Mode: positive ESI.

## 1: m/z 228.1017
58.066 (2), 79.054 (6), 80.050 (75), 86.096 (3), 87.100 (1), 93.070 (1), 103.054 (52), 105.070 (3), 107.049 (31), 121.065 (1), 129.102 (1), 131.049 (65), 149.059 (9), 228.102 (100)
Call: The ion is C14H14NO2+. tR 1.5 min.
Annotated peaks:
  79.054 = C6H7+ loss of C8H7NO2
  80.050 = C5H6N+ loss of C9H8O2
  103.054 = C8H7+ loss of C6H7NO2
  107.049 = C7H7O+ loss of C7H7NO
  131.049 = C9H7O+ loss of C5H7NO
  149.059 = C9H9O2+ loss of C5H5N
  228.102 = precursor

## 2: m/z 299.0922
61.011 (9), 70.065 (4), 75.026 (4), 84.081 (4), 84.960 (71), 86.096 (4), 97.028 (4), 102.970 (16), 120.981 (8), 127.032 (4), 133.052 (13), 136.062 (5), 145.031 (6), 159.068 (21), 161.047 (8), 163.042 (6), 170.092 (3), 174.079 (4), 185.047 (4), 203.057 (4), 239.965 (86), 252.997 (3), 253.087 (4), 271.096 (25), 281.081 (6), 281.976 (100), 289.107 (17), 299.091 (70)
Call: Unknown. tR 1.5 min.

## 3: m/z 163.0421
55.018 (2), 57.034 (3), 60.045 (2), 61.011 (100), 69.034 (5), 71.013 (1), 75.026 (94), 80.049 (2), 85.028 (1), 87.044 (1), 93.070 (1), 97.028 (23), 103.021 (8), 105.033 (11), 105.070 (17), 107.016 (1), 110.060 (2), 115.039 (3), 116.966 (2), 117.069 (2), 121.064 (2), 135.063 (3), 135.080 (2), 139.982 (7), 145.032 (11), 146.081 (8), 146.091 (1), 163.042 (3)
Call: The ion is C6H11O3S+. tR 1.5 min.
Annotated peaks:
  61.011 = C2H5S+ loss of C4H6O3
  69.034 = C4H5O+ loss of C2H6O2S
  75.026 = C3H7S+ loss of C3H4O3
  97.028 = C5H5O2+ loss of CH6OS
  103.021 = C4H7OS+ loss of C2H4O2
  145.032 = C6H9O2S+ loss of H2O
  163.042 = precursor

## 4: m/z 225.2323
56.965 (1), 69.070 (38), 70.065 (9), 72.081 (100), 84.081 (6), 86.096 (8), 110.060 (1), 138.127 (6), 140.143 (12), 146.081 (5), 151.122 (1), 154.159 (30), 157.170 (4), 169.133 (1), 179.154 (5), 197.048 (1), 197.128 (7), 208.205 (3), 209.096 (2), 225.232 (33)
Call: C14H29N2+; most likely C14H28N2 as [M+H]+. No structure assigned. Class: Organonitrogen compounds. tR 1.5 min.
Annotated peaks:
  69.070 = C5H9+ loss of C9H20N2
  70.065 = C4H8N+ loss of C10H21N
  72.081 = C4H10N+ loss of C10H19N
  84.081 = C5H10N+ loss of C9H19N
  86.096 = C5H12N+ loss of C9H17N
  138.127 = C9H16N+ loss of C5H13N
  140.143 = C9H18N+ loss of C5H11N
  154.159 = C10H20N+ loss of C4H9N
  225.232 = precursor

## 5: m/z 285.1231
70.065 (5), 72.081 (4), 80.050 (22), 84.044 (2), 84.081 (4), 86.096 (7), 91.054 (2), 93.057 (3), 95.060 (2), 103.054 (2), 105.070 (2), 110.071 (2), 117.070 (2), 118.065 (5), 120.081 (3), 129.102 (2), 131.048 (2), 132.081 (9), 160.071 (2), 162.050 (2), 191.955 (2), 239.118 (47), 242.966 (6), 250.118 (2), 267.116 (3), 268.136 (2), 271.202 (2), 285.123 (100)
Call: C16H17N2O3+; most likely C16H17N2O3 as [M]+. No structure assigned. tR 1.7 min.
Ranked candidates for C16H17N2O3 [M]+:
  O=C(C[n+]1ccccc1)NC(Cc1ccccc1)C(=O)O (in silico) (25%)
  not listed (75%)
Annotated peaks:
  70.065 = C4H8N+
  72.081 = C4H10N+
  80.050 = C5H6N+
  84.044 = C4H6NO+
  84.081 = C5H10N+
  95.060 = C5H7N2+ loss of C11H10O3
  117.070 = C9H9+ loss of C7H8N2O3
  118.065 = C8H8N+ loss of C8H9NO3
  120.081 = C8H10N+ loss of C8H7NO3
  132.081 = C9H10N+ loss of C7H7NO3
  239.118 = C15H15N2O+ loss of CH2O2
  285.123 = precursor

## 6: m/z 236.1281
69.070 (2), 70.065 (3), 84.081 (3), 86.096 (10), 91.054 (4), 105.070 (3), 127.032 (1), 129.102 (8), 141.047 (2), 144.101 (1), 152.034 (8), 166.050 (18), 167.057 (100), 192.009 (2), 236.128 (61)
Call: The ion is C13H18NO3+. tR 1.7 min.
Annotated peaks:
  86.096 = C5H12N+ loss of C8H6O3
  91.054 = C7H7+ loss of C6H11NO3
  152.034 = C7H6NO3+ loss of C6H12
  166.050 = C8H8NO3+ loss of C5H10
  167.057 = C8H9NO3+•
  236.128 = precursor

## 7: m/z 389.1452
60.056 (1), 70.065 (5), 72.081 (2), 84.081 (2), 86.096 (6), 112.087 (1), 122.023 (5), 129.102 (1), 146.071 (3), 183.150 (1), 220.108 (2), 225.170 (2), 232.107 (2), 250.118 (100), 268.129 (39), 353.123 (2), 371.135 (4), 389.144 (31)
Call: Best ion formula, uncertain: C18H21N4O6+. tR 1.7 min.
Annotated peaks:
  70.065 = C4H8N+
  86.096 = C5H12N+
  122.023 = C6H4NO2+
  250.118 = C12H16N3O3+ loss of C6H5NO3
  268.129 = C12H18N3O4+ loss of C6H3NO2
  389.144 = precursor

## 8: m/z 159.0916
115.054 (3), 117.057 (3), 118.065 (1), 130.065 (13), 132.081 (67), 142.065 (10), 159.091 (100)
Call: C10H11N2+; most likely C10H10N2 as [M+H]+. No structure assigned. tR 1.7 min.
Ranked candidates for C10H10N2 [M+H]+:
  1,2,3,4-tetrahydropyrrolo[2,3-b]indole, c1ccc2c3c([nH]c2c1)NCC3 (15%)
  not listed (85%)
Annotated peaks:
  115.054 = C9H7+ loss of CH4N2
  130.065 = C9H8N+ loss of CH3N
  132.081 = C9H10N+ loss of HCN
  142.065 = C10H8N+ loss of NH3
  159.091 = precursor

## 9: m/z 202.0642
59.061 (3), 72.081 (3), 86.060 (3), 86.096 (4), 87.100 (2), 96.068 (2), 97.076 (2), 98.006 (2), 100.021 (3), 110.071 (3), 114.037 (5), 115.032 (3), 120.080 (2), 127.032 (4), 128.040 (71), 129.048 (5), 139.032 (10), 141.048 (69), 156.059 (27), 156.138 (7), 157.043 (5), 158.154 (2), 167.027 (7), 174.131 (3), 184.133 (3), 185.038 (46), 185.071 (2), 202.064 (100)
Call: The ion is C7H12N3O2S+. tR 1.8 min.
Annotated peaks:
  86.060 = C4H8NO+ loss of C3H4N2OS
  86.096 = C5H12N+ loss of C2N2O2S
  100.021 = C4H6NS+ loss of C3H6N2O2
  110.071 = C5H8N3+ loss of C2H4O2S
  114.037 = C5H8NS+ loss of C2H4N2O2
  127.032 = C5H7N2S+ loss of C2H5NO2
  129.048 = C5H9N2S+ loss of C2H3NO2
  139.032 = C6H7N2S+ loss of CH5NO2
  141.048 = C6H9N2S+ loss of CH3NO2
  156.059 = C6H10N3S+ loss of CH2O2
  157.043 = C6H9N2OS+ loss of CH3NO
  167.027 = C7H7N2OS+ loss of H2O + NH3
  185.038 = C7H9N2O2S+ loss of NH3
  202.064 = precursor

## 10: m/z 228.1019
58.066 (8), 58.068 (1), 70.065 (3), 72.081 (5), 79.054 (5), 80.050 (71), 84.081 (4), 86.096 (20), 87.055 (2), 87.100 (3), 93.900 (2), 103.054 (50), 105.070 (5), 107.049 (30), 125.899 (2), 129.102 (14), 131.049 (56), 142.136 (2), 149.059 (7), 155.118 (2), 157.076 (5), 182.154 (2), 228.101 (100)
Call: C14H14NO2+; most likely C14H14NO2 as [M]+. No structure assigned. tR 1.9 min.
Ranked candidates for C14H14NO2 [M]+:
  O=C(O)C(Cc1ccccc1)[n+]1ccccc1 (in silico) (22%)
  not listed (78%)
Annotated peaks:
  58.066 = C3H8N+ loss of C11H6O2
  70.065 = C4H8N+ loss of C10H6O2
  79.054 = C6H7+ loss of C8H7NO2
  80.050 = C5H6N+ loss of C9H8O2
  103.054 = C8H7+ loss of C6H7NO2
  105.070 = C8H9+ loss of C6H5NO2
  107.049 = C7H7O+ loss of C7H7NO
  131.049 = C9H7O+ loss of C5H7NO
  149.059 = C9H9O2+ loss of C5H5N
  228.101 = precursor

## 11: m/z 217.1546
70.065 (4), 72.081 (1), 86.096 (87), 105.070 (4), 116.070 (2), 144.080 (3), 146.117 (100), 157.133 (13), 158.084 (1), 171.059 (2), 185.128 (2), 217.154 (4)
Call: C10H21N2O3+; most likely C10H20N2O3 as [M+H]+. No structure assigned. tR 2.0 min.
Annotated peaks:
  86.096 = C5H12N+ loss of C5H9NO3
  146.117 = C7H16NO2+ loss of C3H5NO
  157.133 = C8H17N2O+ loss of C2H4O2
  217.154 = precursor

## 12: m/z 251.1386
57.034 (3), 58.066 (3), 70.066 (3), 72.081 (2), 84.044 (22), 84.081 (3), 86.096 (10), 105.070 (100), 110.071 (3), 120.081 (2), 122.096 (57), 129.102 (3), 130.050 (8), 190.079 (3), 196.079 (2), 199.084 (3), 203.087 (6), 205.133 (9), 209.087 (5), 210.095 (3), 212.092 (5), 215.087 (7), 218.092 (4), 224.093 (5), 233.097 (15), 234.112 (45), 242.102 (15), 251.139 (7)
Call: C13H19N2O3+; most likely C13H18N2O3 as [M+H]+. No structure assigned. Class: Carboxylic acids and derivatives. tR 2.0 min.
Ranked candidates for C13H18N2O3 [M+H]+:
  2-amino-5-oxo-5-(2-phenylethylamino)pentanoic acid, NC(CCC(=O)NCCc1ccccc1)C(=O)O (in silico) (23%)
  not listed (77%)
Annotated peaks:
  84.044 = C4H6NO+ loss of C9H13NO2
  86.096 = C5H12N+ loss of C8H7NO3
  105.070 = C8H9+ loss of C5H10N2O3
  122.096 = C8H12N+ loss of C5H7NO3
  130.050 = C5H8NO3+ loss of C8H11N
  205.133 = C12H17N2O+ loss of CH2O2
  234.112 = C13H16NO3+ loss of NH3
  251.139 = precursor

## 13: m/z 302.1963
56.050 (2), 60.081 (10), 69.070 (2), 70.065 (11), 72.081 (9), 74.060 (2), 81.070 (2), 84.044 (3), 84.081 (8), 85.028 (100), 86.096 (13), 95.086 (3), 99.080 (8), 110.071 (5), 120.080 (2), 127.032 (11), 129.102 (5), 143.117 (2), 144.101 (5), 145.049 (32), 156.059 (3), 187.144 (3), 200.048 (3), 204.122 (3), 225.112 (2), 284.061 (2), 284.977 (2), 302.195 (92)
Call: Fragments are those of a acylcarnitine. Mass fits CAR 8:1;O, C15H27NO5, as [M+H]+. The places of the oxygens and of any double bond are not determined. tR 2.0 min.
Annotated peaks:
  60.081 = C3H10N+
  70.065 = C4H8N+
  72.081 = C4H10N+
  84.081 = C5H10N+
  85.028 = C4H5O2+
  86.096 = C5H12N+
  99.080 = C6H11O+
  144.101 = C7H14NO2+ loss of C8H14O3
  145.049 = C6H9O4+ loss of C9H19NO
  302.195 = precursor

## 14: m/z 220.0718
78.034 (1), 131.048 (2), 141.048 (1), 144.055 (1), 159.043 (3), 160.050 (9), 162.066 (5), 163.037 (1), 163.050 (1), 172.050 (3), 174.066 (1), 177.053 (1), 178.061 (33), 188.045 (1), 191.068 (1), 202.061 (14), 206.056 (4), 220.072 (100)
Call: C10H10N3O3+; most likely C10H9N3O3 as [M+H]+. No structure assigned. tR 2.0 min.
Annotated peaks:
  144.055 = C8H6N3+ loss of C2H4O3
  160.050 = C8H6N3O+ loss of C2H4O2
  162.066 = C8H8N3O+ loss of C2H2O2
  172.050 = C9H6N3O+ loss of CH4O2
  178.061 = C8H8N3O2+ loss of C2H2O
  202.061 = C10H8N3O2+ loss of H2O
  206.056 = C9H8N3O3+ loss of CH2
  220.072 = precursor

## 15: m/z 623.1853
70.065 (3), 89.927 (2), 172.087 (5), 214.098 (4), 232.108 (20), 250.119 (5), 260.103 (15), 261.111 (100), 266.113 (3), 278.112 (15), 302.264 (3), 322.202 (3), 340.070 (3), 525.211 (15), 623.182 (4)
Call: No confident match or formula. tR 2.0 min.

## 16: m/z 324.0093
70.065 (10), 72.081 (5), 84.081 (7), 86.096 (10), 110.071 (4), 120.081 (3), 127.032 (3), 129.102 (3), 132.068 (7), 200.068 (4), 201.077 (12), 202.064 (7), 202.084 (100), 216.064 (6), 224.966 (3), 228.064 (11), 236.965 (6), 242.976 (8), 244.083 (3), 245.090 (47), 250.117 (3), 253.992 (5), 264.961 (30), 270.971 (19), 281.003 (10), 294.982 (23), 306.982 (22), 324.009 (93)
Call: C11H11BrN5O2+; most likely C11H10BrN5O2 as [M+H]+. No structure assigned. Class: Pyrroloazepines. tR 2.1 min.
Ranked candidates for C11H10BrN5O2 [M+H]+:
  10Z-Hymenialdisine, NC1=NC(=O)C(=C2CCNC(=O)c3[nH]c(Br)cc32)N1 (30%)
  Nc1nc(O)c(C2=CCNC(=O)c3[nH]cc(Br)c32)[nH]1 (19%)
  not listed (51%)
Annotated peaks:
  70.065 = C4H8N+
  110.071 = C5H8N3+
  201.077 = C10H9N4O+ loss of CH2BrNO
  202.084 = C10H10N4O+•
  228.064 = C11H8N4O2+•
  236.965 = C9H6BrN2O+ loss of C2H5N3O
  242.976 = C8H8BrN2O2+ loss of C3H3N3
  245.090 = C11H11N5O2+•
  253.992 = C9H9BrN3O+ loss of C2H2N2O
  264.961 = C10H6BrN2O2+ loss of CH5N3
  281.003 = C10H10BrN4O+ loss of HNCO
  294.982 = C10H8BrN4O2+ loss of CH3N
  306.982 = C11H8BrN4O2+ loss of NH3
  324.009 = precursor

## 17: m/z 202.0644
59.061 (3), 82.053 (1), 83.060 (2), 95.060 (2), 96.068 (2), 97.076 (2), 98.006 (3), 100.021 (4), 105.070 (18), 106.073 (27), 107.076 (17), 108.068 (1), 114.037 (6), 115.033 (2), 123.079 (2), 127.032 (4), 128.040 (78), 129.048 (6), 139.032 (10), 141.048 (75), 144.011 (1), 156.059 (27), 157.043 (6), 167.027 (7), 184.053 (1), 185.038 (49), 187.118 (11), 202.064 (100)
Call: The ion is C7H12N3O2S+. tR 2.2 min.
Annotated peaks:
  100.021 = C4H6NS+ loss of C3H6N2O2
  114.037 = C5H8NS+ loss of C2H4N2O2
  127.032 = C5H7N2S+ loss of C2H5NO2
  129.048 = C5H9N2S+ loss of C2H3NO2
  139.032 = C6H7N2S+ loss of CH5NO2
  141.048 = C6H9N2S+ loss of CH3NO2
  156.059 = C6H10N3S+ loss of CH2O2
  157.043 = C6H9N2OS+ loss of CH3NO
  167.027 = C7H7N2OS+ loss of H2O + NH3
  185.038 = C7H9N2O2S+ loss of NH3
  202.064 = precursor

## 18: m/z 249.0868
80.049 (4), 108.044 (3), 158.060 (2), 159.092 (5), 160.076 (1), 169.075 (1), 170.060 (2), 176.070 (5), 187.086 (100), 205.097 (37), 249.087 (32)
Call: The ion is C12H13N2O4+. tR 2.2 min.
Annotated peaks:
  80.049 = C5H6N+ loss of C7H7NO4
  159.092 = C10H11N2+ loss of C2H2O4
  176.070 = C10H10NO2+ loss of C2H3NO2
  187.086 = C11H11N2O+ loss of CH2O3
  205.097 = C11H13N2O2+ loss of CO2
  249.087 = precursor

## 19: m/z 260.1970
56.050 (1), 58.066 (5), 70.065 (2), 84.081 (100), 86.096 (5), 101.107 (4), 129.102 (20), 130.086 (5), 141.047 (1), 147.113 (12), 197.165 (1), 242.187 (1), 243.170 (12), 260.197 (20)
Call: [M+H]+ of H-Lys-Leu-OH (C12H25N3O3); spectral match. CC(C)CC(NC(=O)C(N)CCCCN)C(=O)O Isomers are not excluded. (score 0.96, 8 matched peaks). tR 2.3 min.
Annotated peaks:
  56.050 = C3H6N+
  84.081 = C5H10N+ loss of C7H16N2O3
  86.096 = C5H12N+ loss of C7H14N2O3
  101.107 = C5H13N2+ loss of C7H13NO3
  129.102 = C6H13N2O+ loss of C6H13NO2
  130.086 = C6H12NO2+ loss of C6H14N2O
  147.113 = C6H15N2O2+ loss of C6H11NO
  197.165 = C11H21N2O+ loss of CH5NO2
  242.187 = C12H24N3O2+ loss of H2O
  243.170 = C12H23N2O3+ loss of NH3
  260.197 = precursor

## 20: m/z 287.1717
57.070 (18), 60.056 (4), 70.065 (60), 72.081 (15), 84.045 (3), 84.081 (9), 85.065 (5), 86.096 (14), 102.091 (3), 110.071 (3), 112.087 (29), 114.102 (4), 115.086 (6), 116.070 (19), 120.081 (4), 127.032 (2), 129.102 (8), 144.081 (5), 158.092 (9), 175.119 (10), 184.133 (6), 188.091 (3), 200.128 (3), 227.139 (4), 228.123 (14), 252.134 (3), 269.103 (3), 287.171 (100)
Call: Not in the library, but it fragments like Arg-C5:0 (CCCCC(=O)NC(CCCN=C(N)N)C(=O)O) offset by +27.9949 = +CO. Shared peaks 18, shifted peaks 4. That gives C12H22N4O4 ([M+H]+). Treat the relationship as a lead only. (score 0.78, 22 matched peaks). tR 2.3 min.
Annotated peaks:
  57.070 = C4H9+
  70.065 = C4H8N+
  72.081 = C4H10N+
  84.081 = C5H10N+
  85.065 = C5H9O+
  102.091 = C5H12NO+ loss of C7H11N3O3
  112.087 = C5H10N3+ loss of C7H13NO4
  114.102 = C5H12N3+ loss of C7H11NO4
  115.086 = C5H11N2O+ loss of C7H12N2O3
  116.070 = C5H10NO2+ loss of C7H13N3O2
  158.092 = C6H12N3O2+ loss of C6H11NO2
  175.119 = C6H15N4O2+ loss of C6H8O2
  184.133 = C10H18NO2+ loss of C2H5N3O2
  200.128 = C10H18NO3+ loss of C2H5N3O
  227.139 = C11H19N2O3+ loss of CH4N2O
  228.123 = C11H18NO4+ loss of CH5N3
  287.171 = precursor

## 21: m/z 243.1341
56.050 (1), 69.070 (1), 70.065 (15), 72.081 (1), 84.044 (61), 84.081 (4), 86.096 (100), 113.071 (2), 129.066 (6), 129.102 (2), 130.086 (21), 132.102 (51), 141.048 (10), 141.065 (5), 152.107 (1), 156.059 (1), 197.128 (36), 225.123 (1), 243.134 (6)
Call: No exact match. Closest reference: Pyroglutamylvaline, CC(C)C(NC(=O)C1CCC(=O)N1)C(=O)O ([M+H]+ 229.1183), shifted by +14.0157 (+CH2). 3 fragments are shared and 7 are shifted. Ion C11H19N2O4+, neutral C11H18N2O4. Likely change: one more CH2 (methylated form or homolog). The formula is firmer than the structure. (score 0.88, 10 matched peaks). tR 2.3 min.
Annotated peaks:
  56.050 = C3H6N+ loss of C8H13NO4
  69.070 = C5H9+ loss of C6H10N2O4
  70.065 = C4H8N+ loss of C7H11NO4
  72.081 = C4H10N+ loss of C7H9NO4
  84.044 = C4H6NO+ loss of C7H13NO3
  84.081 = C5H10N+ loss of C6H9NO4
  86.096 = C5H12N+ loss of C6H7NO4
  129.066 = C5H9N2O2+ loss of C6H10O2
  130.086 = C6H12NO2+ loss of C5H7NO2
  132.102 = C6H14NO2+ loss of C5H5NO2
  152.107 = C9H14NO+ loss of C2H5NO3
  197.128 = C10H17N2O2+ loss of CH2O2
  225.123 = C11H17N2O3+ loss of H2O
  243.134 = precursor

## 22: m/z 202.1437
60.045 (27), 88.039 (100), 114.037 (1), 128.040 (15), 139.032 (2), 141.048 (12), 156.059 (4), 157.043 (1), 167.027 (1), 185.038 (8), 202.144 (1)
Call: The ion is C10H20NO3+. Class: Carboxylic acids and derivatives. tR 2.3 min.
Annotated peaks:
  60.045 = C2H6NO+ loss of C8H14O2
  88.039 = C3H6NO2+ loss of C7H14O
  202.144 = precursor

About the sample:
Source given for the study: environmental samples
MS platform: Q Exactive
Method: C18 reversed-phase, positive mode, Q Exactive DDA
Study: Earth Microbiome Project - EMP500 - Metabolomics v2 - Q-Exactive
